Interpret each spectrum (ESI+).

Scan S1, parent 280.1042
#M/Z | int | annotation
280.1041 | 843 | precursor
248.0777 | 134 | C10H10N5O3+ loss of CH4O
220.0832 | 417 | C9H10N5O2+ loss of C2H4O2
206.0674 | 147 | C8H8N5O2+ loss of C3H6O2
188.0568 | 1000 | C8H6N5O+ loss of C3H8O3
160.0620 | 39 | 
148.0954 | 117 | 
147.0917 | 71 | C9H11N2+
136.0619 | 364 | C5H6N5+
113.0234 | 130 | C5H5O3+
ID: C11H14N5O4+; most likely C11H13N5O4 as [M+H]+. No structure assigned. Likely class: Carboxylic acids and derivatives. Estimated probability 0.97. tR 3.2 min.
Possible structures for C11H13N5O4 [M+H]+ (probability): 17% COC(=O)CC(Nc1ncnc2nc[nH]c12)C(=O)OC (in silico); 83% none of these

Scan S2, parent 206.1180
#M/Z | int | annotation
206.1175 | 973 | precursor
188.1069 | 125 | C12H14NO+ loss of H2O
174.0913 | 144 | C11H12NO+ loss of CH4O
146.0966 | 1000 | C10H12N+ loss of C2H4O2
146.0600 | 116 | C9H8NO+ loss of C3H8O
135.0804 | 119 | C9H11O+ loss of C3H5NO
129.0701 | 58 | C10H9+ loss of C2H7NO2
119.0731 | 249 | C8H9N+•
105.0703 | 63 | C8H9+
75.0443 | 120 | C3H7O2+
ID: Composition C12H16NO2+; not identified further. Possibly formed in the source. Estimated probability 0.99. tR 3.2 min.

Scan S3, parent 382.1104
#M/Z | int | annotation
293.0625 | 225 | C10H17N2O4S2+ loss of C3H7NO2
239.0522 | 401 | C7H15N2O3S2+
222.0257 | 356 | C7H12NO3S2+
191.0487 | 871 | C6H11N2O3S+
145.0609 | 63 | C5H9N2O3+
144.0657 | 1000 | C6H10NO3+
122.0094 | 699 | 
112.0394 | 325 | C5H6NO2+
92.0166 | 112 | C2H6NOS+
84.0446 | 324 | C4H6NO+
ID: C13H24N3O6S2+; most likely C13H23N3O6S2 as [M+H]+. No structure assigned. Estimated probability 0.97. tR 3.3 min.

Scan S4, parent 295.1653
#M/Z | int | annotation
295.1654 | 1000 | precursor
277.1544 | 51 | C15H21N2O3+ loss of H2O
263.1402 | 40 | C14H19N2O3+ loss of CH4O
235.1445 | 175 | C13H19N2O2+ loss of C2H4O2
148.0758 | 32 | C9H10NO+
136.0757 | 29 | C8H10NO+
136.0618 | 27 | 
134.0965 | 202 | C9H12N+
134.0603 | 60 | C8H8NO+
107.0493 | 35 | C7H7O+
ID: C15H23N2O4+; most likely C15H22N2O4 as [M+H]+. No structure assigned. Estimated probability 0.85. tR 3.3 min.

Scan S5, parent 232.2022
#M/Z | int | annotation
232.2022 | 299 | precursor
215.1758 | 792 | C11H23N2O2+ loss of NH3
200.0919 | 264 | 
197.1651 | 438 | C11H21N2O+ loss of H2O + NH3
189.1964 | 135 | C10H25N2O+ loss of HNCO
172.1698 | 367 | C10H22NO+ loss of CH4N2O
158.0815 | 129 | 
154.1592 | 1000 | C10H20N+ loss of CH6N2O2
132.0657 | 122 | 
101.0599 | 166 | C5H9O2+
ID: C11H26N3O2+; most likely C11H25N3O2 as [M+H]+. No structure assigned. Estimated probability 0.74. tR 3.3 min.

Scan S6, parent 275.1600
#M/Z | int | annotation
258.1332 | 174 | C12H20NO5+ loss of NH3
243.1131 | 381 | 
215.1198 | 95 | 
198.1129 | 196 | C10H16NO3+ loss of C2H7NO2
162.0765 | 84 | 
144.0657 | 222 | C6H10NO3+
132.1021 | 1000 | C6H14NO2+
116.0707 | 74 | C5H10NO2+
86.0966 | 385 | C5H12N+
84.0446 | 449 | C4H6NO+
ID: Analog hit: gamma-Glutamylleucine | CC(C)CC(N=C(O)CCC(N)C(=O)O)C(=O)O | [M+H]+ | delta +14.0157 | +CH2. Ion C12H23N2O5+, neutral C12H22N2O5. The formula is firmer than the structure. tR 3.3 min.

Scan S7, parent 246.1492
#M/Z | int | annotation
246.1491 | 1000 | precursor
218.0820 | 22 | 
214.1235 | 36 | C14H16NO+ loss of CH4O
187.0968 | 22 | 
186.1279 | 50 | C13H16N+ loss of C2H4O2
172.1123 | 17 | C12H14N+ loss of C3H6O2
99.0442 | 190 | C5H7O2+
91.0544 | 27 | C7H7+
87.0999 | 15 | 
86.0967 | 26 | C5H12N+
ID: Composition C15H20NO2+; not identified further. Estimated probability 0.99. tR 3.4 min.

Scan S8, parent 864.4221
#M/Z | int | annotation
544.2623 | 135 | 
401.2034 | 101 | 
361.2086 | 117 | C15H29N4O6+
330.1664 | 288 | C14H24N3O6+
253.1186 | 148 | C12H17N2O4+
187.1080 | 1000 | C8H15N2O3+
144.0657 | 183 | C6H10NO3+
142.0865 | 632 | C7H12NO2+
138.0552 | 266 | C7H8NO2+
116.0708 | 131 | C5H10NO2+
ID: C36H62N7O17+; most likely C36H61N7O17 as [M+H]+. No structure assigned. Likely class: Carboxylic acids and derivatives. Estimated probability 0.90. tR 3.4 min.

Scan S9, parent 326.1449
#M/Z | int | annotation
259.0814 | 830 | C11H15O7+ loss of CH9NO2
245.0658 | 1000 | C10H13O7+ loss of C2H11NO2
199.0603 | 443 | C9H11O5+
195.0291 | 364 | C9H7O5+
185.0447 | 443 | 
167.0341 | 588 | C8H7O4+
155.0341 | 837 | C7H7O4+
139.0391 | 333 | C7H7O3+
127.0391 | 358 | C6H7O3+
75.0444 | 554 | C3H7O2+
ID: C12H24NO9+; most likely C12H20O9 as [M+NH4]+. No structure assigned. Estimated probability 0.96. tR 3.4 min.

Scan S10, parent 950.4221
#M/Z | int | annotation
316.1505 | 452 | C13H22N3O6+
276.1553 | 238 | C11H22N3O5+
239.1029 | 145 | C11H15N2O4+
213.1235 | 121 | C10H17N2O3+
186.0763 | 124 | C8H12NO4+
173.0923 | 1000 | C7H13N2O3+
168.0657 | 149 | C8H10NO3+
144.0657 | 210 | C6H10NO3+
138.0551 | 442 | C7H8NO2+
128.0707 | 491 | C6H10NO2+
ID: C39H64N7O20+; most likely C39H63N7O20 as [M+H]+. No structure assigned. Likely class: Carboxylic acids and derivatives. Estimated probability 0.99. tR 3.5 min.

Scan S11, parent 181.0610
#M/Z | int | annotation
181.0608 | 302 | precursor
167.0452 | 373 | C7H7N2O3+ loss of CH2
140.0342 | 1000 | C6H6NO3+ loss of C2H3N
121.0648 | 38 | 
ID: Composition C8H9N2O3+; not identified further. Likely class: Pyridines and derivatives. Estimated probability 1.00. tR 3.5 min.

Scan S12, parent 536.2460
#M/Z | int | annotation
329.1345 | 117 | C14H21N2O7+
301.1393 | 233 | C13H21N2O6+
186.0762 | 154 | C8H12NO4+
176.0919 | 1000 | C7H14NO4+
168.0657 | 204 | C8H10NO3+
144.0656 | 470 | C6H10NO3+
138.0551 | 804 | C7H8NO2+
126.0551 | 167 | C6H8NO2+
116.0707 | 380 | C5H10NO2+
84.0446 | 160 | C4H6NO+
ID: C22H38N3O12+; most likely C22H37N3O12 as [M+H]+. No structure assigned. Likely class: Saccharolipids. Estimated probability 0.96. tR 3.5 min.
Possible structures for C22H37N3O12 [M+H]+ (probability): 15% COC(=O)CCC(NC(=O)C(C)NC(=O)C(C)OC1C(O)C(CO)OC(OC)C1NC(C)=O)C(=O)OC (in silico); 85% none of these

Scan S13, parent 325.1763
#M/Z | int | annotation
325.1764 | 1000 | precursor
310.1524 | 99 | C15H22N2O5+•
307.1649 | 83 | C16H23N2O4+ loss of H2O
293.1134 | 50 | 
289.1549 | 70 | C16H21N2O3+ loss of 2 H2O
266.1625 | 118 | C14H22N2O3+•
263.1755 | 144 | C15H23N2O2+ loss of CH2O3
251.1392 | 141 | C13H19N2O3+ loss of C3H6O2
179.1181 | 183 | C10H15N2O+
124.0759 | 41 | C7H10NO+
ID: Composition C16H25N2O5+; not identified further. Estimated probability 0.91. tR 3.5 min.

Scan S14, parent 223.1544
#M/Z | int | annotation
223.1506 | 382 | 
151.0950 | 53 | 
150.0916 | 34 | 
133.0861 | 316 | C6H13O3+ loss of C4H10O2
117.0911 | 839 | C6H13O2+
89.0599 | 1000 | C4H9O2+
86.0966 | 54 | 
ID: Composition C10H23O5+; not identified further. Estimated probability 1.00. tR 3.5 min.

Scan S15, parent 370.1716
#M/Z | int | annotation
303.1075 | 218 | C13H19O8+ loss of CH9NO2
271.0806 | 148 | 
253.0708 | 256 | C12H13O6+
239.0552 | 213 | C11H11O6+
179.0341 | 278 | C9H7O4+
171.0655 | 117 | C8H11O4+
169.0499 | 1000 | C8H9O4+
145.0498 | 433 | C6H9O4+
139.0392 | 193 | C7H7O3+
85.0287 | 117 | C4H5O2+
ID: C14H28NO10+; most likely C14H24O10 as [M+NH4]+. No structure assigned. Estimated probability 0.90. tR 3.7 min.

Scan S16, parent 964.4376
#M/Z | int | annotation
330.1661 | 270 | C14H24N3O6+
290.1711 | 255 | C12H24N3O5+
253.1185 | 136 | C12H17N2O4+
187.1079 | 1000 | C8H15N2O3+
168.0657 | 144 | C8H10NO3+
144.0657 | 186 | C6H10NO3+
142.0864 | 659 | C7H12NO2+
138.0551 | 439 | C7H8NO2+
126.0551 | 127 | C6H8NO2+
116.0707 | 104 | C5H10NO2+
ID: C40H66N7O20+; most likely C40H65N7O20 as [M+H]+. No structure assigned. Estimated probability 0.91. tR 3.7 min.

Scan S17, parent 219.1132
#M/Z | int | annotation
219.1136 | 192 | precursor
191.1181 | 112 | C11H15N2O+ loss of CO
174.0916 | 67 | C11H12NO+ loss of CH3NO
146.0966 | 112 | C10H12N+ loss of C2H3NO2
128.0581 | 30 | 
120.0809 | 1000 | C8H10N+ loss of C4H5NO2
ID: Composition C12H15N2O2+; not identified further. Likely class: Carboxylic acids and derivatives. Estimated probability 1.00. tR 3.7 min.
Possible structures for C12H14N2O2 [M+H]+ (probability): 46% Cyclo(L-Phe-Ala), CC1NC(=O)C(Cc2ccccc2)NC1=O; 54% none of these

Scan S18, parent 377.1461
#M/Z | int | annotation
359.1226 | 86 | 
345.1457 | 56 | 
313.1144 | 36 | 
243.0879 | 1000 | C12H11N4O2+
216.0773 | 55 | C11H10N3O2+
202.0979 | 49 | 
172.0872 | 83 | C10H10N3+
99.0442 | 70 | C5H7O2+
86.0966 | 39 | 
84.0811 | 44 | 
ID: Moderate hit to Riboflavin, OC(Cn1c2nc(=O)[nH]c(=O)c-2nc2cc(C)c(C)cc21)C(O)C(O)CO; C17H20N4O6 as [M+H]+. The formula is firmer than the structure. tR 3.7 min.

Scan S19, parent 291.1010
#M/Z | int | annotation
291.0995 | 87 | precursor
273.0904 | 123 | C11H17N2O4S+ loss of H2O
259.0750 | 136 | C10H15N2O4S+ loss of CH4O
199.0540 | 91 | C8H11N2O2S+ loss of C3H8O3
174.0586 | 183 | C7H12NO2S+
170.0273 | 325 | C7H8NO2S+
142.0324 | 1000 | C6H8NOS+
131.0164 | 99 | C5H7O2S+
114.0374 | 106 | C5H8NS+
97.0108 | 124 | C5H5S+
ID: Composition C11H19N2O5S+; not identified further. Estimated probability 0.98. tR 3.8 min.

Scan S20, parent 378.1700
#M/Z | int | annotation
361.1404 | 46 | 
235.1082 | 860 | C12H15N2O3+
218.0817 | 92 | C12H12NO3+
217.0978 | 123 | C12H13N2O2+
175.0870 | 1000 | C10H11N2O+
158.0604 | 251 | C10H8NO+
157.0762 | 63 | C10H9N2+
132.0445 | 58 | C8H6NO+
130.0653 | 141 | C9H8N+
84.0446 | 118 | C4H6NO+
ID: Best formula C15H27N3O6S as [M+H]+; not identified further. tR 3.9 min.

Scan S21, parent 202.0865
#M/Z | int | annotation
202.0865 | 459 | precursor
188.0379 | 199 | 
184.0759 | 106 | C12H10NO+ loss of H2O
170.0814 | 339 | 
160.0760 | 1000 | C10H10NO+ loss of C2H2O
143.0715 | 98 | 
142.0865 | 156 | 
126.0915 | 136 | 
111.0442 | 89 | C6H7O2+ loss of C6H5N
110.0602 | 152 | C6H8NO+ loss of C6H4O
ID: Composition C12H12NO2+; not identified further. Estimated probability 0.99. tR 4.0 min.

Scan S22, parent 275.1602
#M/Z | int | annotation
259.9997 | 355 | 
226.1078 | 211 | C11H16NO4+ loss of CH7NO
215.1395 | 776 | C10H19N2O3+ loss of C2H4O2
201.1237 | 153 | C9H17N2O3+ loss of C3H6O2
170.1179 | 177 | C9H16NO2+
166.0864 | 271 | C9H12NO2+
146.1177 | 1000 | C7H16NO2+
141.1024 | 202 | C7H13N2O+
102.0551 | 692 | C4H8NO2+
86.0966 | 896 | C5H12N+
ID: C12H23N2O5+; most likely C12H22N2O5 as [M+H]+. No structure assigned. Likely class: Carboxylic acids and derivatives. Estimated probability 0.97. tR 4.0 min.

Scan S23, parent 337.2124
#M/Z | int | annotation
337.2126 | 1000 | precursor
319.2016 | 322 | C18H27N2O3+ loss of H2O
201.1599 | 62 | C10H21N2O2+
169.1337 | 72 | C9H17N2O+
144.1021 | 277 | C7H14NO2+
142.1229 | 80 | C8H16NO+
142.0865 | 72 | C7H12NO2+
124.1122 | 311 | C8H14N+
91.0543 | 124 | C7H7+
84.0810 | 305 | C5H10N+
ID: C18H29N2O4+; most likely C18H28N2O4 as [M+H]+. No structure assigned. Estimated probability 0.78. tR 4.0 min.

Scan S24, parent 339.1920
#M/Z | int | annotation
339.1924 | 1000 | precursor
324.1683 | 305 | C16H24N2O5+•
321.1431 | 23 | 
309.1444 | 67 | C15H21N2O5+ loss of C2H6
307.1290 | 45 | 
293.1493 | 20 | C15H21N2O4+ loss of C2H6O
279.1324 | 19 | 
265.1547 | 70 | C14H21N2O3+ loss of C3H6O2
251.1393 | 255 | C13H19N2O3+ loss of C4H8O2
116.0707 | 25 | C5H10NO2+
ID: Ion formula probably C17H27N2O5+. Estimated probability 0.79. tR 4.1 min.

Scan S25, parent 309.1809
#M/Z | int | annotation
309.1820 | 541 | precursor
291.1347 | 43 | 
277.1550 | 81 | 
277.1201 | 111 | 
196.0971 | 726 | C10H14NO3+
192.1022 | 94 | 
179.0705 | 386 | C10H11O3+
137.0599 | 112 | C8H9O2+
136.0759 | 320 | C8H10NO+
86.0967 | 1000 | C5H12N+
ID: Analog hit: Ile-Tyr | CCC(C)C(N)C(=O)NC(Cc1ccc(O)cc1)C(=O)O | [M+H]+ | delta +14.0157 | +CH2. That gives C16H24N2O4 ([M+H]+). The scaffold is a hypothesis. tR 4.2 min.

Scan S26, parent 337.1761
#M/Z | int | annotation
337.1761 | 344 | precursor
319.1639 | 53 | 
319.1263 | 43 | 
305.1491 | 136 | C16H21N2O4+ loss of CH4O
305.1126 | 123 | 
203.1394 | 187 | C9H19N2O3+
144.1022 | 64 | C7H14NO2+
126.0916 | 1000 | C7H12NO+
107.0493 | 68 | C7H7O+
84.0810 | 453 | C5H10N+
ID: C17H25N2O5+; most likely C17H24N2O5 as [M+H]+. No structure assigned. Likely class: Carboxylic acids and derivatives. Estimated probability 0.90. tR 4.2 min.

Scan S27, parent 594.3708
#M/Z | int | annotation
577.3464 | 78 | 
200.1763 | 115 | 
177.1125 | 238 | C8H17O4+
145.0860 | 97 | C7H13O3+
133.0861 | 874 | C6H13O3+
101.0599 | 131 | C5H9O2+
99.0442 | 45 | C5H7O2+
89.0599 | 1000 | C4H9O2+
87.0442 | 121 | C4H7O2+
84.0810 | 49 | 
ID: C25H56NO14+; most likely C25H52O14 as [M+NH4]+. No structure assigned. Estimated probability 0.96. tR 4.2 min.
Possible structures for C25H52O14 [M+NH4]+ (probability): 7% OCCOCCOCCOCCOCCOCCOCC(O)COCCOCCOCCOCCOCCO (in silico); 5% OCCOCCOCCOCCOCCOCCOCCOCCOCCOCCOCCOCC(O)CO (in silico); 4% COC(O)COCCOCCOCCOCCOCCOCCOCCOCCOCCOCCOCCO; 3% OCCOCCOCCOCCOCCOCCOCCOCC(O)COCCOCCOCCOCCO (in silico); 81% none of these

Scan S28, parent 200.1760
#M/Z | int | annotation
200.1759 | 1000 | precursor
182.1655 | 110 | C10H20N3+ loss of H2O
165.1389 | 24 | C10H17N2+ loss of H2O + NH3
153.1387 | 33 | C9H17N2+ loss of CH5NO
141.1275 | 19 | C9H17O+ loss of CH5N3
140.1435 | 151 | C9H18N+ loss of CH4N2O
138.1279 | 17 | C9H16N+ loss of CH6N2O
112.0870 | 13 | C5H10N3+ loss of C5H12O
85.0762 | 70 | C4H9N2+
81.0701 | 10 | C6H9+
ID: Composition C10H22N3O+; not identified further. Estimated probability 0.99. tR 4.2 min.

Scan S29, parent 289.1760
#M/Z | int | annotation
289.1754 | 61 | precursor
272.1492 | 122 | C13H22NO5+ loss of NH3
212.1284 | 96 | C11H18NO3+ loss of C2H7NO2
184.1335 | 37 | 
146.1177 | 750 | C7H16NO2+
144.0657 | 145 | C6H10NO3+
116.0708 | 37 | 
86.0966 | 1000 | C5H12N+
84.0446 | 281 | C4H6NO+
ID: C13H25N2O5+; most likely C13H24N2O5 as [M+H]+. No structure assigned. Likely class: Carboxylic acids and derivatives. Estimated probability 1.00. tR 4.2 min.
Possible structures for C13H24N2O5 [M+H]+ (probability): 13% COC(=O)C(N)CCC(=O)NC(CC(C)C)C(=O)OC (in silico); 87% none of these

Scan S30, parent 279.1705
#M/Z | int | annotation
279.1703 | 272 | precursor
261.1115 | 37 | 
248.1284 | 333 | C14H18NO3+ loss of CH5N
247.1432 | 44 | 
158.0815 | 476 | C7H12NO3+
122.0966 | 579 | C8H12N+
120.0810 | 111 | C8H10N+
105.0701 | 1000 | C8H9+
98.0602 | 665 | C5H8NO+
86.0966 | 144 | C5H12N+
ID: C15H23N2O3+; most likely C15H22N2O3 as [M+H]+. No structure assigned. Likely class: Carboxylic acids and derivatives. Estimated probability 0.85. tR 4.2 min.

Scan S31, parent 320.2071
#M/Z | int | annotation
235.1333 | 1000 | C14H19O3+ loss of CH11NO3
217.1225 | 165 | C14H17O2+
195.1018 | 141 | 
183.1018 | 193 | 
175.1118 | 180 | C12H15O+
165.0912 | 182 | C10H13O2+
163.0757 | 188 | C10H11O2+
161.0962 | 129 | C11H13O+
121.0650 | 188 | C8H9O+
109.0650 | 738 | C7H9O+
ID: C15H30NO6+; most likely C15H26O6 as [M+NH4]+. No structure assigned. Estimated probability 0.97. tR 4.2 min.

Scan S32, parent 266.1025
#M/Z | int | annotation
266.1025 | 1000 | precursor
249.1323 | 40 | 
248.1269 | 39 | 
248.0917 | 61 | C13H14NO4+ loss of H2O
234.1112 | 42 | 
234.0768 | 47 | C12H12NO4+ loss of CH4O
220.1337 | 28 | 
206.1169 | 37 | 
206.0815 | 145 | C11H12NO3+ loss of C2H4O2
164.1074 | 59 | C10H14NO+
ID: Composition C13H16NO5+; not identified further. Estimated probability 0.99. tR 4.2 min.

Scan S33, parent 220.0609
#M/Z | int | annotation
220.0610 | 929 | precursor
206.0450 | 439 | C10H8NO4+ loss of CH2
188.0710 | 162 | 
178.0501 | 1000 | C9H8NO3+ loss of C2H2O
160.0952 | 44 | 
143.0705 | 243 | 
132.0445 | 40 | 
101.0599 | 73 | 
ID: C11H10NO4+; most likely C11H9NO4 as [M+H]+. No structure assigned. Estimated probability 0.93. tR 4.3 min.

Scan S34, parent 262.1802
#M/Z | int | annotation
262.1806 | 1000 | precursor
244.1706 | 14 | C16H22NO+ loss of H2O
230.1546 | 18 | C15H20NO+ loss of CH4O
230.1208 | 21 | 
216.1753 | 17 | C15H22N+ loss of CH2O2
202.1593 | 14 | C14H20N+ loss of C2H4O2
174.1278 | 13 | C12H16N+ loss of C4H8O2
132.0810 | 17 | C9H10N+
130.0651 | 14 | C9H8N+
114.0916 | 23 | C6H12NO+
ID: Composition C16H24NO2+; not identified further. Estimated probability 0.95. tR 4.3 min.

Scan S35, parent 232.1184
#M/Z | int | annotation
214.0506 | 73 | 
200.1081 | 85 | 
197.0811 | 276 | C10H13O4+ loss of H2O + NH3
183.0656 | 188 | C9H11O4+ loss of CH7NO
172.1125 | 52 | 
172.0757 | 100 | 
144.0810 | 71 | 
137.0599 | 1000 | C8H9O2+ loss of C2H9NO3
86.0967 | 65 | 
84.0809 | 57 | 
ID: C10H18NO5+; most likely C10H14O5 as [M+NH4]+. No structure assigned. Estimated probability 0.91. tR 4.3 min.

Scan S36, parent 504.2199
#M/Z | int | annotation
329.1346 | 185 | C14H21N2O7+
301.1394 | 436 | C13H21N2O6+
186.0764 | 272 | C8H12NO4+
176.0920 | 703 | C7H14NO4+
168.0658 | 314 | C8H10NO3+
144.0657 | 394 | C6H10NO3+
138.0551 | 1000 | C7H8NO2+
126.0551 | 147 | C6H8NO2+
116.0708 | 267 | C5H10NO2+
84.0446 | 114 | 
ID: Level 3: related to the [M+H]+ ion of (anNAM)-Ae, CC(=O)NC1C2OCC(O2)C(O)C1OC(C)C(=O)NC(C)C(=O)NC(CCC(=O)O)C(=O)O, with +C2H4 (+28.0313 Da). Ion C21H34N3O11+, neutral C21H33N3O11. The scaffold is a hypothesis. tR 4.3 min.

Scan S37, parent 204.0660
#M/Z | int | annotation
204.0659 | 705 | precursor
190.0501 | 330 | C10H8NO3+ loss of CH2
187.0968 | 67 | 
169.0862 | 37 | 
162.0552 | 1000 | C9H8NO2+ loss of C2H2O
141.0911 | 120 | 
137.0599 | 114 | C8H9O2+ loss of C3HNO
130.0653 | 163 | C9H8N+ loss of C2H2O3
113.0598 | 46 | 
109.0649 | 37 | 
ID: C11H10NO3+; most likely C11H9NO3 as [M+H]+. No structure assigned. Estimated probability 0.93. tR 4.3 min.
Possible structures for C11H9NO3 [M+H]+ (probability): 25% methyl 4-oxo-1H-quinoline-2-carboxylate, COC(=O)c1cc(=O)c2ccccc2[nH]1; 75% none of these

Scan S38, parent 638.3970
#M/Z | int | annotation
621.3699 | 78 | C27H57O15+ loss of NH3
177.1125 | 272 | C8H17O4+
145.0861 | 110 | C7H13O3+
133.0861 | 872 | C6H13O3+
129.1024 | 73 | 
101.0598 | 113 | C5H9O2+
89.0599 | 1000 | C4H9O2+
87.0443 | 143 | C4H7O2+
86.0966 | 85 | 
84.0810 | 152 | 
ID: C27H60NO15+; most likely C27H56O15 as [M+NH4]+. No structure assigned. Likely class: Glycerolipids. Estimated probability 0.93. tR 4.4 min.
Possible structures for C27H56O15 [M+NH4]+ (probability): 11% OCCOCCOCCOCCOCCOCCOCCOCCOCCOCCOCCOCOCCOCCO; 10% OCCOCCOCCOCCOCCOCCOCC(O)COCCOCCOCCOCCOCCOCCO (in silico); 79% none of these

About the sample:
Source given for the study: environmental samples
MS platform: Q Exactive
Preparation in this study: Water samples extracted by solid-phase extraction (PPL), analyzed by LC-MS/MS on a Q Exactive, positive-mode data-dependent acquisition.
Sample: extract: solid-phase extraction (PPL); setting: coral reef, Moorea; material: reef seawater dissolved organic matter (PPL extract)
Data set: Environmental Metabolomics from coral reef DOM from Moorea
